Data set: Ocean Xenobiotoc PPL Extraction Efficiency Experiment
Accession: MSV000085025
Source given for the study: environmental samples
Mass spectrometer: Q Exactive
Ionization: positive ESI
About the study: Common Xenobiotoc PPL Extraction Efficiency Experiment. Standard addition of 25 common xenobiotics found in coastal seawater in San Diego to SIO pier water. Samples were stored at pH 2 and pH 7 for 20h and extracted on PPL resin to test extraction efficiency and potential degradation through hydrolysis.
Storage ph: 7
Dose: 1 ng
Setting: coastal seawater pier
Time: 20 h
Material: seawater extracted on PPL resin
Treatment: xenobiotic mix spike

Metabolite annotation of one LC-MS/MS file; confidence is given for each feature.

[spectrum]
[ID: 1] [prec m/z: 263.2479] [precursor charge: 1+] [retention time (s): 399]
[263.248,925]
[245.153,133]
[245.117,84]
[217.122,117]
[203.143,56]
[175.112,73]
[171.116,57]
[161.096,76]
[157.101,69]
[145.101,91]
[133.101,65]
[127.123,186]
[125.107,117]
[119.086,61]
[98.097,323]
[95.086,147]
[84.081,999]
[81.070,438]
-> Ion formula C17H31N2+; adduct and structure open. (p = 0.99).
Peak assignments: 263.248 = C17H31N2+ (precursor); 127.123 = C7H15N2+ loss of C10H16; 125.107 = C7H13N2+ loss of C10H18; 119.086 = C9H11+ loss of C8H20N2; 98.097 = C6H12N+ loss of C11H19N; 95.086 = C7H11+ loss of C10H20N2; 84.081 = C5H10N+ loss of C12H21N; 81.070 = C6H9+ loss of C11H22N2

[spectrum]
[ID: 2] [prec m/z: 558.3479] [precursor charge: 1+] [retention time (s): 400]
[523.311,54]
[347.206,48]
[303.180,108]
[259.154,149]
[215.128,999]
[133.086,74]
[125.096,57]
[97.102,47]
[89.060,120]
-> Likely formula C25H48O12 ([M+NH4]+, ion C25H52NO12+). (p = 1.00).
Peak assignments: 523.311 = C25H47O11+ loss of H2O + NH3; 303.180 = C15H27O6+; 259.154 = C13H23O5+; 215.128 = C11H19O4+; 125.096 = C8H13O+; 97.102 = C7H13+; 89.060 = C4H9O2+
Possible structures for C25H48O12 [M+NH4]+ (probability): 0.13 O=C(O)CCCCCCCC(=O)OCCOCCOCCOCCOCCOCCOCCOCCO (in silico); 0.09 O=C(CCCCCCCC(=O)OCCOCCOCCOCCO)OCCOCCOCCOCCO (in silico); 0.78 none of these

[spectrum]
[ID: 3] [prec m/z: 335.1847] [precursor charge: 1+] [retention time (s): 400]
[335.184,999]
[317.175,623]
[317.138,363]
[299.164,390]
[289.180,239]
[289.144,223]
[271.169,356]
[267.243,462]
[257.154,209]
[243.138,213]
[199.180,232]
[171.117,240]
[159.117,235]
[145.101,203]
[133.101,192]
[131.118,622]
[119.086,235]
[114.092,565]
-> Ion formula C19H27O5+; adduct and structure open. (p = 1.00).
Peak assignments: 335.184 = C19H27O5+ (precursor); 317.175 = C19H25O4+ loss of H2O; 299.164 = C19H23O3+ loss of 2 H2O; 289.180 = C18H25O3+ loss of CH2O2; 289.144 = C17H21O4+ loss of C2H6O; 271.169 = C18H23O2+ loss of CH2O2 + H2O; 257.154 = C17H21O2+ loss of C2H6O3; 243.138 = C16H19O2+ loss of C3H8O3; 171.117 = C13H15+ loss of C6H12O5; 159.117 = C12H15+ loss of C7H12O5; 119.086 = C9H11+

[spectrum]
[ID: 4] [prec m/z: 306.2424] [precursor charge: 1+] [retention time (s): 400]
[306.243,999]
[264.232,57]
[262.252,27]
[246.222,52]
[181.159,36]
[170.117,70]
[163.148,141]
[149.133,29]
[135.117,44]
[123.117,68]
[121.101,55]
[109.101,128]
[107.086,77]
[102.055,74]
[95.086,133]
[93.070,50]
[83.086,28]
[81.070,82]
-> Ion formula C19H32NO2+; adduct and structure open. (p = 0.99).
Peak assignments: 306.243 = C19H32NO2+ (precursor); 264.232 = C17H30NO+ loss of C2H2O; 262.252 = C18H32N+ loss of CO2; 246.222 = C17H28N+ loss of C2H4O2; 181.159 = C12H21O+ loss of C7H11NO; 170.117 = C9H16NO2+ loss of C10H16; 163.148 = C12H19+ loss of C7H13NO2; 149.133 = C11H17+ loss of C8H15NO2; 135.117 = C10H15+ loss of C9H17NO2; 123.117 = C9H15+ loss of C10H17NO2; 109.101 = C8H13+ loss of C11H19NO2; 107.086 = C8H11+ loss of C11H21NO2; 102.055 = C4H8NO2+; 95.086 = C7H11+; 93.070 = C7H9+; 83.086 = C6H11+; 81.070 = C6H9+

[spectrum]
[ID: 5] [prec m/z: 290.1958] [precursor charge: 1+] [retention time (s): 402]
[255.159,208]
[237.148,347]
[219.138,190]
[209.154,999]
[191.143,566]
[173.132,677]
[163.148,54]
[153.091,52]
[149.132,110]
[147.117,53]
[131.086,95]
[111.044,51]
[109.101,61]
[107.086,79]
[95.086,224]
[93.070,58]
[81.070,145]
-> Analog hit: 4-Oxododecanedioic acid | O=C(O)CCCCCCCC(=O)CCC(=O)O | [M+NH4]+ | delta +28.0313 | +C2H4. 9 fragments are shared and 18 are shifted. That gives C14H24O5 ([M+NH4]+). Treat the relationship as a lead only.
Peak assignments: 255.159 = C14H23O4+ loss of H2O + NH3; 237.148 = C14H21O3+ loss of 2 H2O + NH3; 219.138 = C14H19O2+ loss of H9NO3; 209.154 = C13H21O2+ loss of CH7NO3; 191.143 = C13H19O+ loss of CH9NO4; 173.132 = C13H17+ loss of CH11NO5; 163.148 = C12H19+ loss of C2H9NO5; 153.091 = C9H13O2+ loss of C5H15NO3; 149.132 = C11H17+ loss of C3H11NO5; 147.117 = C11H15+ loss of C3H13NO5; 111.044 = C6H7O2+ loss of C8H21NO3; 109.101 = C8H13+ loss of C6H15NO5; 107.086 = C8H11+ loss of C6H17NO5; 95.086 = C7H11+ loss of C7H17NO5; 93.070 = C7H9+ loss of C7H19NO5

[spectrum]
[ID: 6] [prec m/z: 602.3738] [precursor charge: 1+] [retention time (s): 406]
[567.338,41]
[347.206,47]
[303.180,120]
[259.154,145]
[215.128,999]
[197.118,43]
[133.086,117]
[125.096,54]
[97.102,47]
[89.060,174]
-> Likely formula C27H52O13 ([M+NH4]+, ion C27H56NO13+). (p = 0.97).
Peak assignments: 567.338 = C27H51O12+ loss of H2O + NH3; 303.180 = C15H27O6+; 259.154 = C13H23O5+; 215.128 = C11H19O4+; 197.118 = C11H17O3+; 125.096 = C8H13O+; 97.102 = C7H13+; 89.060 = C4H9O2+
Possible structures for C27H52O13 [M+NH4]+ (probability): 0.15 O=C(O)CCCCCCCC(=O)OCCOCCOCCOCCOCCOCCOCCOCCOCCO (in silico); 0.07 O=C(CCCCCCCC(=O)OCCOCCOCCOCCOCCO)OCCOCCOCCOCCO (in silico); 0.78 none of these

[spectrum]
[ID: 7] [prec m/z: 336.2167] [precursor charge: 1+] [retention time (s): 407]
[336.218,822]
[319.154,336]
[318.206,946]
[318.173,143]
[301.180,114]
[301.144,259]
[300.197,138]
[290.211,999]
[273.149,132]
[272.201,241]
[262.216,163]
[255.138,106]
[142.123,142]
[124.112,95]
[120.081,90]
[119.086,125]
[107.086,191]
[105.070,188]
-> Ion formula C19H30NO4+; adduct and structure open. (p = 1.00).
Peak assignments: 336.218 = C19H30NO4+ (precursor); 318.206 = C19H28NO3+ loss of H2O; 301.180 = C19H25O3+ loss of H2O + NH3; 300.197 = C19H26NO2+ loss of 2 H2O; 290.211 = C18H28NO2+ loss of CH2O2; 273.149 = C17H21O3+ loss of C2H9NO; 272.201 = C18H26NO+ loss of CH2O2 + H2O; 262.216 = C17H28NO+ loss of C2H2O3; 255.138 = C17H19O2+ loss of C2H11NO2; 142.123 = C8H16NO+ loss of C11H14O3; 124.112 = C8H14N+; 120.081 = C8H10N+; 119.086 = C9H11+; 107.086 = C8H11+; 105.070 = C8H9+

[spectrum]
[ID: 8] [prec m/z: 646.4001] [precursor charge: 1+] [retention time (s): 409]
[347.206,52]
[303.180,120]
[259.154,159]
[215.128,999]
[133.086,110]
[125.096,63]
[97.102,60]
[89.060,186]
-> Likely formula C29H56O14 ([M+NH4]+, ion C29H60NO14+). (p = 0.99).
Peak assignments: 347.206 = C17H31O7+; 303.180 = C15H27O6+; 259.154 = C13H23O5+; 215.128 = C11H19O4+; 125.096 = C8H13O+; 97.102 = C7H13+; 89.060 = C4H9O2+
Possible structures for C29H56O14 [M+NH4]+ (probability): 0.16 O=C(O)CCCCCCCC(=O)OCCOCCOCCOCCOCCOCCOCCOCCOCCOCCO (in silico); 0.84 none of these

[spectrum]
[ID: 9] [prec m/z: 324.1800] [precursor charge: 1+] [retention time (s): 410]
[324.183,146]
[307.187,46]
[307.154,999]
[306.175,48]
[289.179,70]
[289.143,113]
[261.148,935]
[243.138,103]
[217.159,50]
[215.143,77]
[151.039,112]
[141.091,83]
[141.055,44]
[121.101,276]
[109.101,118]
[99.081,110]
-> Likely formula C17H22O5 ([M+NH4]+, ion C17H26NO5+). (p = 0.97).
Peak assignments: 324.183 = C17H26NO5+ (precursor); 307.154 = C17H23O5+ loss of NH3; 289.143 = C17H21O4+ loss of H2O + NH3; 261.148 = C16H21O3+ loss of CH5NO2; 243.138 = C16H19O2+ loss of CH7NO3; 217.159 = C15H21O+ loss of C2H5NO4; 215.143 = C15H19O+ loss of C2H7NO4; 151.039 = C8H7O3+ loss of C9H19NO2; 141.091 = C8H13O2+ loss of C9H13NO3; 141.055 = C7H9O3+ loss of C10H17NO2; 109.101 = C8H13+; 99.081 = C6H11O+

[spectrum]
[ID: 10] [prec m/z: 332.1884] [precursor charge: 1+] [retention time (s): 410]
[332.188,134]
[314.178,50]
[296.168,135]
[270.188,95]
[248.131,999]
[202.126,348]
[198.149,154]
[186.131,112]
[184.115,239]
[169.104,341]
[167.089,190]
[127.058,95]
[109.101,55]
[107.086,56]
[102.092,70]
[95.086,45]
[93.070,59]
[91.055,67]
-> Likely formula C16H29NO4S ([M+H]+, ion C16H30NO4S+). (p = 0.90).
Peak assignments: 332.188 = C16H30NO4S+ (precursor); 314.178 = C16H28NO3S+ loss of H2O; 296.168 = C16H26NO2S+ loss of 2 H2O; 270.188 = C15H28NOS+ loss of CH2O3; 248.131 = C11H22NO3S+ loss of C5H8O; 202.126 = C10H20NOS+ loss of C6H10O3; 198.149 = C11H20NO2+ loss of C5H10O2S; 186.131 = C10H20NS+ loss of C6H10O4; 184.115 = C10H18NS+ loss of C6H12O4; 169.104 = C10H17S+ loss of C6H13NO4; 167.089 = C10H15S+ loss of C6H15NO4; 127.058 = C7H11S+; 109.101 = C8H13+; 107.086 = C8H11+; 102.092 = C5H12NO+; 95.086 = C7H11+; 93.070 = C7H9+; 91.055 = C7H7+

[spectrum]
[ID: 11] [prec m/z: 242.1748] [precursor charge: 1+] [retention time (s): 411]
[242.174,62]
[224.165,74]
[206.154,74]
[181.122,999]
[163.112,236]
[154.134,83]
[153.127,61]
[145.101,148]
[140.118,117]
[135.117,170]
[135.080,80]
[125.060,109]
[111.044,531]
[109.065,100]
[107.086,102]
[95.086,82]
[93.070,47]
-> Ion formula C13H24NO3+; adduct and structure open. (p = 1.00).
Peak assignments: 242.174 = C13H24NO3+ (precursor); 224.165 = C13H22NO2+ loss of H2O; 206.154 = C13H20NO+ loss of 2 H2O; 181.122 = C11H17O2+ loss of C2H7NO; 163.112 = C11H15O+ loss of C2H9NO2; 153.127 = C10H17O+ loss of C3H7NO2; 135.117 = C10H15+ loss of C3H9NO3; 125.060 = C7H9O2+ loss of C6H15NO; 111.044 = C6H7O2+ loss of C7H17NO; 109.065 = C7H9O+ loss of C6H15NO2; 107.086 = C8H11+ loss of C5H13NO3; 95.086 = C7H11+ loss of C6H13NO3; 93.070 = C7H9+ loss of C6H15NO3

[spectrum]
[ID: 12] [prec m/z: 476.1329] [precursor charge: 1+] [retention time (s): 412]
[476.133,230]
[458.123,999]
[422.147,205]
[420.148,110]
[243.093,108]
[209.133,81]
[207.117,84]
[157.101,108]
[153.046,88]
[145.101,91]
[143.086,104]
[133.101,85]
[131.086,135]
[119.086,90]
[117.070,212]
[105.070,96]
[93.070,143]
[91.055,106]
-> Ion C27H21ClF2N3O+; neutral C27H20ClF2N3O, RDBE 18; structure open.
Peak assignments: 476.133 = C27H21ClF2N3O+ (precursor); 458.123 = C27H19ClF2N3+ loss of H2O; 422.147 = C27H18F2N3+ loss of H3ClO; 209.133 = C16H17+; 207.117 = C16H15+; 157.101 = C12H13+; 143.086 = C11H11+; 131.086 = C10H11+; 119.086 = C9H11+; 117.070 = C9H9+

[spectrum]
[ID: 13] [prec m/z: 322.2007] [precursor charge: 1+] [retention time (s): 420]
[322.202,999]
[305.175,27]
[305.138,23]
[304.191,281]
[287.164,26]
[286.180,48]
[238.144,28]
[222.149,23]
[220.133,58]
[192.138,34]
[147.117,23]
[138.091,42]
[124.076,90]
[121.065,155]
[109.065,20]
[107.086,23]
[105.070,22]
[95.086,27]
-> Ion formula C18H28NO4+; adduct and structure open. (p = 1.00).
Peak assignments: 322.202 = C18H28NO4+ (precursor); 305.175 = C18H25O4+ loss of NH3; 304.191 = C18H26NO3+ loss of H2O; 287.164 = C18H23O3+ loss of H2O + NH3; 286.180 = C18H24NO2+ loss of 2 H2O; 238.144 = C13H20NO3+ loss of C5H8O; 222.149 = C13H20NO2+ loss of C5H8O2; 220.133 = C13H18NO2+ loss of C5H10O2; 192.138 = C12H18NO+ loss of C6H10O3; 147.117 = C11H15+ loss of C7H13NO4; 138.091 = C8H12NO+ loss of C10H16O3; 124.076 = C7H10NO+ loss of C11H18O3; 121.065 = C8H9O+; 109.065 = C7H9O+; 107.086 = C8H11+; 105.070 = C8H9+; 95.086 = C7H11+

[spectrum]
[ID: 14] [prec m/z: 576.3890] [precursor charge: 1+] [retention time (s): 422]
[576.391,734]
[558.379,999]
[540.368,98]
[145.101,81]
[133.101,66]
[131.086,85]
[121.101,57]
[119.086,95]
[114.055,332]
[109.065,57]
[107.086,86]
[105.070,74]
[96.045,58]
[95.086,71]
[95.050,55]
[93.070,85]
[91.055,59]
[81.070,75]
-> Ion formula C33H54NO7+; adduct and structure open. (p = 1.00).
Peak assignments: 576.391 = C33H54NO7+ (precursor); 558.379 = C33H52NO6+ loss of H2O; 540.368 = C33H50NO5+ loss of 2 H2O; 131.086 = C10H11+; 119.086 = C9H11+; 114.055 = C5H8NO2+; 109.065 = C7H9O+; 107.086 = C8H11+; 105.070 = C8H9+; 96.045 = C5H6NO+; 95.086 = C7H11+; 95.050 = C6H7O+; 93.070 = C7H9+; 91.055 = C7H7+; 81.070 = C6H9+

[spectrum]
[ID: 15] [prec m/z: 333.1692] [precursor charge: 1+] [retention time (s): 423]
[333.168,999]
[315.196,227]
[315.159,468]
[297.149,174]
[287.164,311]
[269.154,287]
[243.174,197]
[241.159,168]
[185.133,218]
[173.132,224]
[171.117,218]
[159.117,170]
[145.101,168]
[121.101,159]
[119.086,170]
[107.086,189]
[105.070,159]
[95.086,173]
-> Ion formula C19H25O5+; adduct and structure open. (p = 1.00).
Peak assignments: 333.168 = C19H25O5+ (precursor); 315.159 = C19H23O4+ loss of H2O; 297.149 = C19H21O3+ loss of 2 H2O; 287.164 = C18H23O3+ loss of CH2O2; 269.154 = C18H21O2+ loss of CH2O2 + H2O; 243.174 = C17H23O+ loss of C2H2O4; 241.159 = C17H21O+ loss of C2H4O4; 185.133 = C14H17+ loss of C5H8O5; 173.132 = C13H17+ loss of C6H8O5; 171.117 = C13H15+ loss of C6H10O5; 159.117 = C12H15+ loss of C7H10O5; 119.086 = C9H11+; 107.086 = C8H11+; 105.070 = C8H9+; 95.086 = C7H11+

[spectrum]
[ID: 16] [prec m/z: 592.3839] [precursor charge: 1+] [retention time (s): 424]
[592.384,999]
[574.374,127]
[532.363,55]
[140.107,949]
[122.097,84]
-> Ion formula C33H54NO8+; adduct and structure open. (p = 0.91).
Peak assignments: 592.384 = C33H54NO8+ (precursor); 574.374 = C33H52NO7+ loss of H2O; 532.363 = C31H50NO6+ loss of C2H4O2; 140.107 = C8H14NO+; 122.097 = C8H12N+

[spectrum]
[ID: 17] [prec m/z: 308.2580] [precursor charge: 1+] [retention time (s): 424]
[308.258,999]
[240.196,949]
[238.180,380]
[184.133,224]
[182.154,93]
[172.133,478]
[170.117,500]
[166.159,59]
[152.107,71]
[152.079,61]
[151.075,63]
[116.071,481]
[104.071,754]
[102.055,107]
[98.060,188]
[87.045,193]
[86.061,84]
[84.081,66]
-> Ion formula C19H34NO2+; adduct and structure open. (p = 1.00).
Peak assignments: 308.258 = C19H34NO2+ (precursor); 240.196 = C14H26NO2+ loss of C5H8; 238.180 = C14H24NO2+ loss of C5H10; 184.133 = C10H18NO2+ loss of C9H16; 182.154 = C11H20NO+ loss of C8H14O; 172.133 = C9H18NO2+ loss of C10H16; 170.117 = C9H16NO2+ loss of C10H18; 166.159 = C11H20N+ loss of C8H14O2; 152.107 = C9H14NO+ loss of C10H20O; 151.075 = C9H11O2+ loss of C10H23N; 116.071 = C5H10NO2+ loss of C14H24; 104.071 = C4H10NO2+; 102.055 = C4H8NO2+; 98.060 = C5H8NO+; 87.045 = C4H7O2+; 86.061 = C4H8NO+; 84.081 = C5H10N+

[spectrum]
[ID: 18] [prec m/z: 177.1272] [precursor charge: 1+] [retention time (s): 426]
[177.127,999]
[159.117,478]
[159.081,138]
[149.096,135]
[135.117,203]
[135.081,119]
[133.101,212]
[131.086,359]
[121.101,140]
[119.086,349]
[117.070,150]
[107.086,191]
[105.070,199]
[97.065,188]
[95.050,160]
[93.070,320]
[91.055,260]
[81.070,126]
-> Ion formula C12H17O+; adduct and structure open. (p = 1.00).
Peak assignments: 177.127 = C12H17O+ (precursor); 159.117 = C12H15+ loss of H2O; 149.096 = C10H13O+ loss of C2H4; 135.117 = C10H15+ loss of C2H2O; 135.081 = C9H11O+ loss of C3H6; 131.086 = C10H11+ loss of C2H6O; 119.086 = C9H11+ loss of C3H6O; 117.070 = C9H9+ loss of C3H8O; 107.086 = C8H11+ loss of C4H6O; 105.070 = C8H9+ loss of C4H8O; 97.065 = C6H9O+ loss of C6H8; 95.050 = C6H7O+ loss of C6H10; 93.070 = C7H9+ loss of C5H8O; 91.055 = C7H7+ loss of C5H10O; 81.070 = C6H9+ loss of C6H8O

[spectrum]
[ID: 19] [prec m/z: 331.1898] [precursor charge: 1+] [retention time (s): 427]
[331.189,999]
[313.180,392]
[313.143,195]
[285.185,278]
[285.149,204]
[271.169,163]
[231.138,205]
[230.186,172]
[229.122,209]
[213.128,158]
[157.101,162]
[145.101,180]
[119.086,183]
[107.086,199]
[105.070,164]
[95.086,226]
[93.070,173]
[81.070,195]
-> Ion formula C20H27O4+; adduct and structure open. (p = 0.99).
Peak assignments: 331.189 = C20H27O4+ (precursor); 313.180 = C20H25O3+ loss of H2O; 285.185 = C19H25O2+ loss of CH2O2; 285.149 = C18H21O3+ loss of C2H6O; 271.169 = C18H23O2+ loss of C2H4O2; 231.138 = C15H19O2+ loss of C5H8O2; 229.122 = C15H17O2+ loss of C5H10O2; 213.128 = C15H17O+ loss of C5H10O3; 157.101 = C12H13+ loss of C8H14O4; 119.086 = C9H11+; 107.086 = C8H11+; 105.070 = C8H9+; 95.086 = C7H11+; 93.070 = C7H9+; 81.070 = C6H9+

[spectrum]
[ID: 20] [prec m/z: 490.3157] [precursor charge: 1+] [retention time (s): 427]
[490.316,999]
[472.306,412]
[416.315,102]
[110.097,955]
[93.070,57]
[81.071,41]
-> Ion formula C28H44NO6+; adduct and structure open. (p = 1.00).
Peak assignments: 490.316 = C28H44NO6+ (precursor); 472.306 = C28H42NO5+ loss of H2O; 416.315 = C26H42NO3+ loss of C2H2O3; 110.097 = C7H12N+; 93.070 = C7H9+; 81.071 = C6H9+

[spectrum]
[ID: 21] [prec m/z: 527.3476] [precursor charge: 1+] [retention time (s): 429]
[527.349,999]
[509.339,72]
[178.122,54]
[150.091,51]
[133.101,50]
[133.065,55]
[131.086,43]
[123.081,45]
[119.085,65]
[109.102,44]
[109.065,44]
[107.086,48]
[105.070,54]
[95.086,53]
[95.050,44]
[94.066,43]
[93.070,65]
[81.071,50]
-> Best ion formula, uncertain: C31H47N2O5+. (p = 0.79).
Peak assignments: 527.349 = C31H47N2O5+ (precursor); 509.339 = C31H45N2O4+ loss of H2O; 178.122 = C11H16NO+; 150.091 = C9H12NO+; 133.065 = C9H9O+; 131.086 = C10H11+; 119.085 = C9H11+; 109.102 = C8H13+; 109.065 = C7H9O+; 107.086 = C8H11+; 105.070 = C8H9+; 95.086 = C7H11+; 95.050 = C6H7O+; 94.066 = C6H8N+; 93.070 = C7H9+; 81.071 = C6H9+

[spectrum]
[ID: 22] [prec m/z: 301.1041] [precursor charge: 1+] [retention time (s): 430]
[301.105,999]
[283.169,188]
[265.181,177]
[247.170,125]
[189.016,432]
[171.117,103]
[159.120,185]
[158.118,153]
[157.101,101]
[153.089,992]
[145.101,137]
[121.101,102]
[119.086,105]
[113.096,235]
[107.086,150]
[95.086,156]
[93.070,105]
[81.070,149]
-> Likely formula C15H18O5 ([M+Na]+, ion C15H18NaO5+). Class: Benzene and substituted derivatives. (p = 0.97).
Peak assignments: 301.105 = C15H18NaO5+ (precursor); 189.016 = C8H6NaO4+ loss of C7H12O; 171.117 = C13H15+ loss of C2H3NaO5; 157.101 = C12H13+ loss of C3H5NaO5; 153.089 = C7H14NaO2+ loss of C8H4O3; 119.086 = C9H11+ loss of C6H7NaO5; 113.096 = C7H13O+ loss of C8H5NaO4; 107.086 = C8H11+ loss of C7H7NaO5; 95.086 = C7H11+; 93.070 = C7H9+; 81.070 = C6H9+

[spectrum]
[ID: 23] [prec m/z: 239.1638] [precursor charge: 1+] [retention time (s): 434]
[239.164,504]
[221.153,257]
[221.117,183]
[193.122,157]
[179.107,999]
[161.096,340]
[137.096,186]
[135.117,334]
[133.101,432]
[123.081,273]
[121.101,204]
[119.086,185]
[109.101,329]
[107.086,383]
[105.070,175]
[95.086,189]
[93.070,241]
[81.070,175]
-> Level 3: related to the [M+H]+ ion of Walleminone, C=C1CC(O)C(O)C(C)C(=O)CC2C1CC2(C)C, with -CH2 (-14.0157 Da). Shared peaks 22, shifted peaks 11. So [M+H]+ of C14H22O3. The scaffold is a hypothesis.
Peak assignments: 239.164 = C14H23O3+ (precursor); 221.153 = C14H21O2+ loss of H2O; 179.107 = C11H15O2+ loss of C3H8O; 161.096 = C11H13O+ loss of C3H10O2; 137.096 = C9H13O+ loss of C5H10O2; 135.117 = C10H15+ loss of C4H8O3; 119.086 = C9H11+ loss of C5H12O3; 109.101 = C8H13+ loss of C6H10O3; 107.086 = C8H11+ loss of C6H12O3; 105.070 = C8H9+ loss of C6H14O3; 95.086 = C7H11+ loss of C7H12O3; 93.070 = C7H9+ loss of C7H14O3; 81.070 = C6H9+ loss of C8H14O3

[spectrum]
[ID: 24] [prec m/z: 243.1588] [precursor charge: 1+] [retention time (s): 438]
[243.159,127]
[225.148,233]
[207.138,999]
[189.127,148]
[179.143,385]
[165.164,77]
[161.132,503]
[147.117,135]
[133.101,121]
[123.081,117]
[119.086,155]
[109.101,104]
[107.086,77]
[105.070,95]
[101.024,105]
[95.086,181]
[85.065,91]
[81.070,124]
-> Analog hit: Dodecanedioic acid | O=C(O)CCCCCCCCCCC(=O)O | [M+H]+ | delta +12.0000 | +C. 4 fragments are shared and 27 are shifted. That gives C13H22O4 ([M+H]+). The formula is firmer than the structure.
Peak assignments: 243.159 = C13H23O4+ (precursor); 225.148 = C13H21O3+ loss of H2O; 207.138 = C13H19O2+ loss of 2 H2O; 189.127 = C13H17O+ loss of 3 H2O; 179.143 = C12H19O+ loss of CH2O2 + H2O; 161.132 = C12H17+ loss of CH6O4; 147.117 = C11H15+ loss of C2H8O4; 119.086 = C9H11+ loss of C4H12O4; 109.101 = C8H13+ loss of C5H10O4; 107.086 = C8H11+ loss of C5H12O4; 105.070 = C8H9+ loss of C5H14O4; 95.086 = C7H11+ loss of C6H12O4; 85.065 = C5H9O+ loss of C8H14O3; 81.070 = C6H9+ loss of C7H14O4

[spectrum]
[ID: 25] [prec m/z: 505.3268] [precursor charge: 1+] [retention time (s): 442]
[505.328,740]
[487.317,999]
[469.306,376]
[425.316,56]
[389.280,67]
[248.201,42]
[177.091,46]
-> Ion formula C28H45N2O6+; adduct and structure open. (p = 0.97).
Peak assignments: 505.328 = C28H45N2O6+ (precursor); 487.317 = C28H43N2O5+ loss of H2O; 469.306 = C28H41N2O4+ loss of 2 H2O; 389.280 = C23H37N2O3+ loss of C5H8O3; 248.201 = C16H26NO+; 177.091 = C11H13O2+

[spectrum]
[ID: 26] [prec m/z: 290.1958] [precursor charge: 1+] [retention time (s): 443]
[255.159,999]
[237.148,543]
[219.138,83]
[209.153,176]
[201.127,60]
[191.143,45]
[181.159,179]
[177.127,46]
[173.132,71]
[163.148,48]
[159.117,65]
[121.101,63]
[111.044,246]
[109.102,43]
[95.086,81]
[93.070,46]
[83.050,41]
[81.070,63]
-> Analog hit: 4-Oxododecanedioic acid | O=C(O)CCCCCCCC(=O)CCC(=O)O | [M+NH4]+ | delta +28.0313 | +C2H4. (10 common, 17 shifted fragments) Formula C14H24O5, [M+NH4]+. The link is tentative.
Peak assignments: 255.159 = C14H23O4+ loss of H2O + NH3; 237.148 = C14H21O3+ loss of 2 H2O + NH3; 219.138 = C14H19O2+ loss of H9NO3; 209.153 = C13H21O2+ loss of CH7NO3; 201.127 = C14H17O+ loss of H11NO4; 191.143 = C13H19O+ loss of CH9NO4; 181.159 = C12H21O+ loss of C2H7NO4; 177.127 = C12H17O+ loss of C2H11NO4; 173.132 = C13H17+ loss of CH11NO5; 163.148 = C12H19+ loss of C2H9NO5; 111.044 = C6H7O2+ loss of C8H21NO3; 109.102 = C8H13+ loss of C6H15NO5; 95.086 = C7H11+ loss of C7H17NO5; 93.070 = C7H9+ loss of C7H19NO5; 83.050 = C5H7O+

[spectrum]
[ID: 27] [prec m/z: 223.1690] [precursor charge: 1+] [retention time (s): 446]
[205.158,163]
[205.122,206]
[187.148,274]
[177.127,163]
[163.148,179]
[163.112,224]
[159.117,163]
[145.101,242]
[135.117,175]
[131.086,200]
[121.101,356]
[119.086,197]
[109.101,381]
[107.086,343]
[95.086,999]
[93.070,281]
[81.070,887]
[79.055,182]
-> Ion formula C14H23O2+; adduct and structure open. (p = 1.00).
Peak assignments: 205.158 = C14H21O+ loss of H2O; 187.148 = C14H19+ loss of 2 H2O; 177.127 = C12H17O+ loss of C2H6O; 163.148 = C12H19+ loss of C2H4O2; 163.112 = C11H15O+ loss of C3H8O; 159.117 = C12H15+ loss of C2H8O2; 135.117 = C10H15+ loss of C4H8O2; 119.086 = C9H11+ loss of C5H12O2; 109.101 = C8H13+ loss of C6H10O2; 107.086 = C8H11+ loss of C6H12O2; 95.086 = C7H11+ loss of C7H12O2; 93.070 = C7H9+ loss of C7H14O2; 81.070 = C6H9+ loss of C8H14O2; 79.055 = C6H7+ loss of C8H16O2

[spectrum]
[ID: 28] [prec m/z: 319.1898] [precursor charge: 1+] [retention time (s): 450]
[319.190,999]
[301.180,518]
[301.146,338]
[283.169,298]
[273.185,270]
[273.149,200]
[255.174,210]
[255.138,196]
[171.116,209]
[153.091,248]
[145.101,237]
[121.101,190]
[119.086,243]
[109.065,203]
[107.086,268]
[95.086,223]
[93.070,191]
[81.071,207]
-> Ion formula C19H27O4+; adduct and structure open. (p = 1.00).
Peak assignments: 319.190 = C19H27O4+ (precursor); 301.180 = C19H25O3+ loss of H2O; 283.169 = C19H23O2+ loss of 2 H2O; 273.185 = C18H25O2+ loss of CH2O2; 273.149 = C17H21O3+ loss of C2H6O; 255.174 = C18H23O+ loss of CH2O2 + H2O; 255.138 = C17H19O2+ loss of C2H8O2; 171.116 = C13H15+ loss of C6H12O4; 153.091 = C9H13O2+ loss of C10H14O2; 119.086 = C9H11+; 109.065 = C7H9O+; 107.086 = C8H11+; 95.086 = C7H11+; 93.070 = C7H9+; 81.071 = C6H9+

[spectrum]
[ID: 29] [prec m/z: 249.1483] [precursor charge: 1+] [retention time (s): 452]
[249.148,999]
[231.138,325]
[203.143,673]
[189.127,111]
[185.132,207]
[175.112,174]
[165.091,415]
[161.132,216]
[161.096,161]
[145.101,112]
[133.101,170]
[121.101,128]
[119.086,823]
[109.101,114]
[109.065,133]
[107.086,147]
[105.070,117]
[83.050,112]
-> Likely formula C15H20O3 ([M+H]+, ion C15H21O3+). (p = 0.79).
Peak assignments: 249.148 = C15H21O3+ (precursor); 231.138 = C15H19O2+ loss of H2O; 203.143 = C14H19O+ loss of CH2O2; 189.127 = C13H17O+ loss of C2H4O2; 185.132 = C14H17+ loss of CH2O2 + H2O; 175.112 = C12H15O+ loss of C3H6O2; 165.091 = C10H13O2+ loss of C5H8O; 161.132 = C12H17+ loss of C3H4O3; 161.096 = C11H13O+ loss of C4H8O2; 119.086 = C9H11+ loss of C6H10O3; 109.101 = C8H13+ loss of C7H8O3; 109.065 = C7H9O+ loss of C8H12O2; 107.086 = C8H11+ loss of C7H10O3; 105.070 = C8H9+ loss of C7H12O3; 83.050 = C5H7O+ loss of C10H14O2
